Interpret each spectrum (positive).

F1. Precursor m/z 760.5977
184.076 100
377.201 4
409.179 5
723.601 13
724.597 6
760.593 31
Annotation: Likely formula C42H82NO8P ([M+H]+, ion C42H83NO8P+). Class: Glycerophospholipids. tR 15.4 min.

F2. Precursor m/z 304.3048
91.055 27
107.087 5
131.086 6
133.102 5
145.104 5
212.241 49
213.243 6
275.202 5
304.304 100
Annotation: Assigned ions: 212.241 C14H30N+, 91.055 C7H7+. Benzododecinium, CCCCCCCCCCCC[N+](C)(C)Cc1ccccc1 or a close isomer (C21H38N, [M]+). Class: Benzene and substituted derivatives. tR 15.8 min.
Chance of each structure for C21H38N [M]+: Benzododecinium, CCCCCCCCCCCC[N+](C)(C)Cc1ccccc1, p=0.94 | something else, p=0.06

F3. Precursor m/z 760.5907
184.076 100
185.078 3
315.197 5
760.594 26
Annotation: Lipid: PC 34:1 (C42H82NO8P, [M+H]+). tR 16.3 min.

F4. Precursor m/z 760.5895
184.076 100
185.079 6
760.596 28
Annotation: Likely formula C42H82NO8P ([M+H]+, ion C42H83NO8P+). Class: Glycerophospholipids. tR 17.1 min.

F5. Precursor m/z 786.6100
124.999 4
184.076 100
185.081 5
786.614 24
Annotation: Composition C44H85NO8P+; not identified further. Class: Glycerophospholipids. tR 17.3 min.

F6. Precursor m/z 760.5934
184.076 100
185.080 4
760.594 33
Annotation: Likely formula C42H82NO8P ([M+H]+, ion C42H83NO8P+). Class: Glycerophospholipids. tR 18.0 min.

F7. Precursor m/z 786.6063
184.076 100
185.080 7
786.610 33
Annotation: Composition C44H85NO8P+; not identified further. Class: Glycerophospholipids. tR 18.4 min.

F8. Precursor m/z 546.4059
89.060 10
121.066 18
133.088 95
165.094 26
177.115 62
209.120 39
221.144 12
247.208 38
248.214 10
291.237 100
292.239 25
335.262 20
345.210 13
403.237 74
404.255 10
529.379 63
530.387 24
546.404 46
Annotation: Assigned ions: 529.379 C29H53O8+, 403.237 C20H35O8+, 291.237 C19H31O2+. Likely formula C29H52O8 ([M+NH4]+, ion C29H56NO8+). Class: Benzene and substituted derivatives. tR 20.2 min.
Chance of each structure for C29H52O8 [M+NH4]+: CCCCCCC(C)(C)c1ccc(OCCOCCOCCOCCOCCOCCOCCO)cc1, p=0.31 | CCCCCCCCCc1ccc(OCCOCCOCCOCCOCCOCCOCCO)cc1, p=0.15 | CCC(C)CCC(CC)c1ccc(OCCOCCOCCOCCOCCOCCOCCO)cc1, p=0.05 | CC(C)CCCCCCc1ccc(OCCOCCOCCOCCOCCOCCOCCO)cc1, p=0.04 | something else, p=0.45

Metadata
Organism: Desmonostoc sp.
Instrument: impact
This injection: strain: Cc2 (strain 142); fraction: BA6
Dataset: Fractionation of strain 142 and 5
